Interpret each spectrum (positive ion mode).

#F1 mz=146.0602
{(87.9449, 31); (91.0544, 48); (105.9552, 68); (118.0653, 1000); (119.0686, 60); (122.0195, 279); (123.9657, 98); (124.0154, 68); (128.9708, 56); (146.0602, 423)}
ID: The ion is C9H8NO+. Confidence 1.00. Eluted at 0.1 min.
Fragment ions: 91.0544 = C7H7+ (C2HNO lost); 118.0653 = C8H8N+ (CO lost); 146.0602 = C9H8NO+ (precursor)

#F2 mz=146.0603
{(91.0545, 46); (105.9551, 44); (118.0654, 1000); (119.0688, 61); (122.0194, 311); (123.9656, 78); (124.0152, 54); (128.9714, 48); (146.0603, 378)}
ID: The ion is C9H8NO+. Class: Indoles and derivatives. Confidence 1.00. Eluted at 0.6 min.
Fragment ions: 91.0545 = C7H7+ (C2HNO lost); 118.0654 = C8H8N+ (CO lost); 146.0603 = C9H8NO+ (precursor)

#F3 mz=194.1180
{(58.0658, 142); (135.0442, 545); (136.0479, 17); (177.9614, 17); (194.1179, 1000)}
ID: Ion C11H16NO2+, likely [M+H]+ of C11H15NO2; structure open. Confidence 0.92. Eluted at 1.1 min.
Chance of each structure for C11H15NO2 [M+H]+: 1,3-Benzodioxolylbutanamine, CCC(N)Cc1ccc2c(c1)OCO2, p=0.25; 3-[[ethyl(methyl)amino]methyl]benzoic acid, CCN(C)Cc1cccc(C(=O)O)c1, p=0.04; other, p=0.71
Fragment ions: 58.0658 = C3H8N+ (C8H8O2 lost); 135.0442 = C8H7O2+ (C3H9N lost); 194.1179 = C11H16NO2+ (precursor)

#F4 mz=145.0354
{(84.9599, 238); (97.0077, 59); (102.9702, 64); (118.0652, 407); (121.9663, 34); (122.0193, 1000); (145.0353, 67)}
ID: No confident match or formula. Eluted at 1.9 min.

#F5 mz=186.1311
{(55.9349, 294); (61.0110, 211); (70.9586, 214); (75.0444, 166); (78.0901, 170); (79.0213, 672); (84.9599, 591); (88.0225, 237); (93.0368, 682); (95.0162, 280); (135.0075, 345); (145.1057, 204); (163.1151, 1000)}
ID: Unknown. Eluted at 2.2 min.

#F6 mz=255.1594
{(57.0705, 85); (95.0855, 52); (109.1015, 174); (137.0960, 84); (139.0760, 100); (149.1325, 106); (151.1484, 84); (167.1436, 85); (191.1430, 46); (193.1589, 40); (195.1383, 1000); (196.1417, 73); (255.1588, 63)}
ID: Ion C14H23O4+, likely [M+H]+ of C14H22O4; structure open. Confidence 0.90. Eluted at 2.3 min.
Fragment ions: 57.0705 = C4H9+ (C10H14O4 lost); 95.0855 = C7H11+ (C7H12O4 lost); 109.1015 = C8H13+ (C6H10O4 lost); 137.0960 = C9H13O+ (C5H10O3 lost); 139.0760 = C8H11O2+ (C6H12O2 lost); 149.1325 = C11H17+ (C3H6O4 lost); 151.1484 = C11H19+ (C3H4O4 lost); 167.1436 = C11H19O+ (C3H4O3 lost); 191.1430 = C13H19O+ (CH2O2 + H2O lost); 193.1589 = C13H21O+ (CH2O3 lost); 195.1383 = C12H19O2+ (C2H4O2 lost); 255.1588 = C14H23O4+ (precursor)

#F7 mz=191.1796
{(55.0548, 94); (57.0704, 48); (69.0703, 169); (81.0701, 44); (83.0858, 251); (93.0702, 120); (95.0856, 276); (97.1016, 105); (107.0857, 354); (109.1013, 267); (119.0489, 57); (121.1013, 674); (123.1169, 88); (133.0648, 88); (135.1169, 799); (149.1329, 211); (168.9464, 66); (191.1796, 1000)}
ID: The ion is C14H23+. Confidence 1.00. Eluted at 2.5 min.
Fragment ions: 55.0548 = C4H7+ (C10H16 lost); 57.0704 = C4H9+ (C10H14 lost); 69.0703 = C5H9+ (C9H14 lost); 81.0701 = C6H9+ (C8H14 lost); 83.0858 = C6H11+ (C8H12 lost); 93.0702 = C7H9+ (C7H14 lost); 95.0856 = C7H11+ (C7H12 lost); 97.1016 = C7H13+ (C7H10 lost); 107.0857 = C8H11+ (C6H12 lost); 109.1013 = C8H13+ (C6H10 lost); 121.1013 = C9H13+ (C5H10 lost); 123.1169 = C9H15+ (C5H8 lost); 135.1169 = C10H15+ (C4H8 lost); 149.1329 = C11H17+ (C3H6 lost); 191.1796 = C14H23+ (precursor)

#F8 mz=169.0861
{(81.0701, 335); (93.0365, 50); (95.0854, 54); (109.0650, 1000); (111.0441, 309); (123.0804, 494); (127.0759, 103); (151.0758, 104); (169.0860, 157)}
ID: Ion C9H13O3+, likely [M+H]+ of C9H12O3; structure open. Confidence 0.96. Eluted at 3.0 min.
Chance of each structure for C9H12O3 [M+H]+: 3-methyl-2-(3-oxobutyl)-2H-furan-5-one, CC(=O)CCC1OC(=O)C=C1C, p=0.23; 3,5-dimethyl-5-(2-oxopropyl)furan-2-one, CC(=O)CC1(C)C=C(C)C(=O)O1, p=0.10; CC(=O)CCC1=C(C)COC1=O (in silico), p=0.05; other, p=0.62
Fragment ions: 81.0701 = C6H9+ (C3H4O3 lost); 95.0854 = C7H11+ (C2H2O3 lost); 109.0650 = C7H9O+ (C2H4O2 lost); 111.0441 = C6H7O2+ (C3H6O lost); 123.0804 = C8H11O+ (CH2O2 lost); 127.0759 = C7H11O2+ (C2H2O lost); 151.0758 = C9H11O2+ (H2O lost); 169.0860 = C9H13O3+ (precursor)

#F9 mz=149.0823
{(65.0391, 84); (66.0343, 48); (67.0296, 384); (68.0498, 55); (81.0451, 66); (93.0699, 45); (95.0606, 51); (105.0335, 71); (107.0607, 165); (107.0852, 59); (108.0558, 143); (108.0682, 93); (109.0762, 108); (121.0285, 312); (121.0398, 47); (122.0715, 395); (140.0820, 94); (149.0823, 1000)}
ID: The ion is C7H9N4+. Confidence 1.00. Eluted at 3.1 min.
Fragment ions: 65.0391 = C5H5+ (C2H4N4 lost); 66.0343 = C4H4N+ (C3H5N3 lost); 67.0296 = C3H3N2+ (C4H6N2 lost); 68.0498 = C4H6N+ (C3H3N3 lost); 81.0451 = C4H5N2+ (C3H4N2 lost); 95.0606 = C5H7N2+ (C2H2N2 lost); 107.0607 = C6H7N2+ (CH2N2 lost); 108.0558 = C5H6N3+ (C2H3N lost); 108.0682 = C6H8N2+•; 109.0762 = C6H9N2+ (CN2 lost); 122.0715 = C6H8N3+ (HCN lost); 149.0823 = C7H9N4+ (precursor)

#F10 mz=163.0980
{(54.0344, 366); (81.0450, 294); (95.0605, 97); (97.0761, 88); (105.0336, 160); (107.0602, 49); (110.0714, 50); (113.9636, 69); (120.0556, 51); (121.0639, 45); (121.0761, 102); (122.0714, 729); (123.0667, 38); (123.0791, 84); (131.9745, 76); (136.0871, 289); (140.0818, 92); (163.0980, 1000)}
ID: The ion is C8H11N4+. Confidence 1.00. Eluted at 3.3 min.
Fragment ions: 54.0344 = C3H4N+ (C5H7N3 lost); 81.0450 = C4H5N2+ (C4H6N2 lost); 95.0605 = C5H7N2+ (C3H4N2 lost); 97.0761 = C5H9N2+ (C3H2N2 lost); 107.0602 = C6H7N2+ (C2H4N2 lost); 110.0714 = C5H8N3+ (C3H3N lost); 120.0556 = C6H6N3+ (C2H5N lost); 121.0761 = C7H9N2+ (CH2N2 lost); 122.0714 = C6H8N3+ (C2H3N lost); 123.0667 = C5H7N4+ (C3H4 lost); 123.0791 = C6H9N3+•; 136.0871 = C7H10N3+ (HCN lost); 163.0980 = C8H11N4+ (precursor)

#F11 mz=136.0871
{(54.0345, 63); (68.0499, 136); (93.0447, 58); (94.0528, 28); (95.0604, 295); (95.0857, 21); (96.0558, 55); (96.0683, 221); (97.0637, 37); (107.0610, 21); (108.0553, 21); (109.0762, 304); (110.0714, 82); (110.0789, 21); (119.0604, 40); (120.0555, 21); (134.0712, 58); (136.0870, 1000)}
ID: The ion is C7H10N3+. Confidence 0.94. Eluted at 3.3 min.
Fragment ions: 54.0345 = C3H4N+ (C4H6N2 lost); 68.0499 = C4H6N+ (C3H4N2 lost); 93.0447 = C5H5N2+ (C2H5N lost); 95.0604 = C5H7N2+ (C2H3N lost); 96.0558 = C4H6N3+ (C3H4 lost); 107.0610 = C6H7N2+ (CH3N lost); 108.0553 = C5H6N3+ (C2H4 lost); 109.0762 = C6H9N2+ (HCN lost); 110.0714 = C5H8N3+ (C2H2 lost); 119.0604 = C7H7N2+ (NH3 lost); 120.0555 = C6H6N3+ (CH4 lost); 136.0870 = C7H10N3+ (precursor)

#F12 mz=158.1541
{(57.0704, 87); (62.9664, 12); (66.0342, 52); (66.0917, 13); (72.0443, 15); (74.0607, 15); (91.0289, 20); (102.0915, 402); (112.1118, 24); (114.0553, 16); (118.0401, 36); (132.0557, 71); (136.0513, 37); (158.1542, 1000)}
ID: Ion C9H20NO+, likely [M+H]+ of C9H19NO; structure open. Confidence 0.93. Eluted at 3.3 min.
Chance of each structure for C9H19NO [M+H]+: N,N-dibutylformamide, CCCCN(C=O)CCCC, p=0.18; N-tert-butyl-2,2-dimethylpropanamide, CC(C)(C)NC(=O)C(C)(C)C, p=0.06; other, p=0.76
Fragment ions: 57.0704 = C4H9+ (C5H11NO lost); 102.0915 = C5H12NO+ (C4H8 lost); 112.1118 = C7H14N+ (C2H6O lost); 158.1542 = C9H20NO+ (precursor)

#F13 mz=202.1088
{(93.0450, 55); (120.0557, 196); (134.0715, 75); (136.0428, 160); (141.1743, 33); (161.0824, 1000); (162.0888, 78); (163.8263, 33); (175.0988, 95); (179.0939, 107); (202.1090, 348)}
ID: The ion is C10H12N5+. Confidence 0.99. Eluted at 3.4 min.
Fragment ions: 93.0450 = C5H5N2+ (C5H7N3 lost); 120.0557 = C6H6N3+ (C4H6N2 lost); 134.0715 = C7H8N3+ (C3H4N2 lost); 161.0824 = C8H9N4+ (C2H3N lost); 175.0988 = C9H11N4+ (HCN lost); 202.1090 = C10H12N5+ (precursor)

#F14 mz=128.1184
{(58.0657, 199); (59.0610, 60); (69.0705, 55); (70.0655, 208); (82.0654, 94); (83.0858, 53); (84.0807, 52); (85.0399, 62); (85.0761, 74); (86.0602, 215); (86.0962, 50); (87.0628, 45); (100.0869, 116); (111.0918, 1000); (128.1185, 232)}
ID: The ion is C6H14N3+. Confidence 1.00. Eluted at 3.5 min.
Chance of each structure for C6H13N3 [M+H]+: 3-(3-aminopropylamino)propanenitrile, N#CCCNCCCN, p=0.05; (2-methyl-1,4,5,6-tetrahydropyrimidin-6-yl)methanamine, CC1=NCCC(CN)N1, p=0.05; other, p=0.90
Fragment ions: 58.0657 = C3H8N+ (C3H6N2 lost); 59.0610 = C2H7N2+ (C4H7N lost); 69.0705 = C5H9+ (CH5N3 lost); 70.0655 = C4H8N+ (C2H6N2 lost); 82.0654 = C5H8N+ (CH6N2 lost); 84.0807 = C5H10N+ (CH4N2 lost); 85.0761 = C4H9N2+ (C2H5N lost); 86.0962 = C5H12N+ (CH2N2 lost); 100.0869 = C4H10N3+ (C2H4 lost); 111.0918 = C6H11N2+ (NH3 lost); 128.1185 = C6H14N3+ (precursor)

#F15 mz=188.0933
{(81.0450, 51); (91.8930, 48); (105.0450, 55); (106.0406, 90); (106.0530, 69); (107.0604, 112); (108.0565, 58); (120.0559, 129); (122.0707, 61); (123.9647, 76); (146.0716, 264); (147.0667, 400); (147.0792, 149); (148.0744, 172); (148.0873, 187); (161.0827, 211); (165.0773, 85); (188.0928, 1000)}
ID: The ion is C9H10N5+. Confidence 0.99. Eluted at 3.5 min.
Fragment ions: 81.0450 = C4H5N2+ (C5H5N3 lost); 105.0450 = C6H5N2+ (C3H5N3 lost); 106.0406 = C5H4N3+ (C4H6N2 lost); 106.0530 = C6H6N2+•; 107.0604 = C6H7N2+ (C3H3N3 lost); 108.0565 = C5H6N3+ (C4H4N2 lost); 120.0559 = C6H6N3+ (C3H4N2 lost); 122.0707 = C6H8N3+ (C3H2N2 lost); 146.0716 = C8H8N3+ (CH2N2 lost); 147.0667 = C7H7N4+ (C2H3N lost); 147.0792 = C8H9N3+•; 148.0744 = C7H8N4+•; 148.0873 = C8H10N3+ (CN2 lost); 161.0827 = C8H9N4+ (HCN lost); 188.0928 = C9H10N5+ (precursor)

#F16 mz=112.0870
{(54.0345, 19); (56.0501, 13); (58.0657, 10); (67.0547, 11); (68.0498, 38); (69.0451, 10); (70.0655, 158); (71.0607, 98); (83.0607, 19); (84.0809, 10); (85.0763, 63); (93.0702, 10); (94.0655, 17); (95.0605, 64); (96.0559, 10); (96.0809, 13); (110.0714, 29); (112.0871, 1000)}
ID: The ion is C5H10N3+. Confidence 1.00. Eluted at 3.6 min.
Fragment ions: 54.0345 = C3H4N+ (C2H6N2 lost); 56.0501 = C3H6N+ (C2H4N2 lost); 58.0657 = C3H8N+ (C2H2N2 lost); 68.0498 = C4H6N+ (CH4N2 lost); 69.0451 = C3H5N2+ (C2H5N lost); 70.0655 = C4H8N+ (CH2N2 lost); 71.0607 = C3H7N2+ (C2H3N lost); 83.0607 = C4H7N2+ (CH3N lost); 85.0763 = C4H9N2+ (HCN lost); 95.0605 = C5H7N2+ (NH3 lost); 96.0559 = C4H6N3+ (CH4 lost); 112.0871 = C5H10N3+ (precursor)

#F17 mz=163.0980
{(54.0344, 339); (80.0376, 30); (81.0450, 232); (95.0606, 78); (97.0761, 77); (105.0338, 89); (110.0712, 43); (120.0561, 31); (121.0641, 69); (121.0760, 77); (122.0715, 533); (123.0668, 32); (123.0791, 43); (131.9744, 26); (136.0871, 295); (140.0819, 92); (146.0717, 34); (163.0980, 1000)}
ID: The ion is C8H11N4+. Confidence 1.00. Eluted at 3.8 min.
Fragment ions: 54.0344 = C3H4N+ (C5H7N3 lost); 81.0450 = C4H5N2+ (C4H6N2 lost); 95.0606 = C5H7N2+ (C3H4N2 lost); 97.0761 = C5H9N2+ (C3H2N2 lost); 110.0712 = C5H8N3+ (C3H3N lost); 120.0561 = C6H6N3+ (C2H5N lost); 121.0641 = C6H7N3+•; 121.0760 = C7H9N2+ (CH2N2 lost); 122.0715 = C6H8N3+ (C2H3N lost); 123.0668 = C5H7N4+ (C3H4 lost); 136.0871 = C7H10N3+ (HCN lost); 146.0717 = C8H8N3+ (NH3 lost); 163.0980 = C8H11N4+ (precursor)

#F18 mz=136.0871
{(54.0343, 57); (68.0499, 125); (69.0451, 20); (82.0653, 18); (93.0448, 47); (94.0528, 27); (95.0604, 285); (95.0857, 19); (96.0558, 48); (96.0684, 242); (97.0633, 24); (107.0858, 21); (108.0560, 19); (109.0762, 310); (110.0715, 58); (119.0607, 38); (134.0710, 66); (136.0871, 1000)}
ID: The ion is C7H10N3+. Confidence 0.94. May be an in-source fragment of F17. Eluted at 3.8 min.
Fragment ions: 54.0343 = C3H4N+ (C4H6N2 lost); 68.0499 = C4H6N+ (C3H4N2 lost); 69.0451 = C3H5N2+ (C4H5N lost); 82.0653 = C5H8N+ (C2H2N2 lost); 93.0448 = C5H5N2+ (C2H5N lost); 95.0604 = C5H7N2+ (C2H3N lost); 96.0558 = C4H6N3+ (C3H4 lost); 108.0560 = C5H6N3+ (C2H4 lost); 109.0762 = C6H9N2+ (HCN lost); 110.0715 = C5H8N3+ (C2H2 lost); 119.0607 = C7H7N2+ (NH3 lost); 136.0871 = C7H10N3+ (precursor)

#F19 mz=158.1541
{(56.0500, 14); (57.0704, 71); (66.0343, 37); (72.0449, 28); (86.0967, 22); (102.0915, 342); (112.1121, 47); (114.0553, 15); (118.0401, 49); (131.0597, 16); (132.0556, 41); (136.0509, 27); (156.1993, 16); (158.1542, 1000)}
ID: Ion C9H20NO+, likely [M+H]+ of C9H19NO; structure open. Confidence 0.97. Eluted at 3.8 min.
Chance of each structure for C9H19NO [M+H]+: N,N-dibutylformamide, CCCCN(C=O)CCCC, p=0.12; other, p=0.88
Fragment ions: 56.0500 = C3H6N+ (C6H14O lost); 57.0704 = C4H9+ (C5H11NO lost); 72.0449 = C3H6NO+ (C6H14 lost); 86.0967 = C5H12N+ (C4H8O lost); 102.0915 = C5H12NO+ (C4H8 lost); 112.1121 = C7H14N+ (C2H6O lost); 158.1542 = C9H20NO+ (precursor)

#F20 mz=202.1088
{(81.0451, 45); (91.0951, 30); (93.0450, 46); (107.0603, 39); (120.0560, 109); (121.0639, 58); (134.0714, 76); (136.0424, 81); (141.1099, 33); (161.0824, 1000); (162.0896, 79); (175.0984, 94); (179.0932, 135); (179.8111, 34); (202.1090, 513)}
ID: The ion is C10H12N5+. Confidence 0.99. Eluted at 3.9 min.
Fragment ions: 81.0451 = C4H5N2+ (C6H7N3 lost); 93.0450 = C5H5N2+ (C5H7N3 lost); 120.0560 = C6H6N3+ (C4H6N2 lost); 134.0714 = C7H8N3+ (C3H4N2 lost); 161.0824 = C8H9N4+ (C2H3N lost); 175.0984 = C9H11N4+ (HCN lost); 202.1090 = C10H12N5+ (precursor)

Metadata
Acquired on: Q Exactive
This injection: run type: blank
Study: Cheese culture extracts 20190516
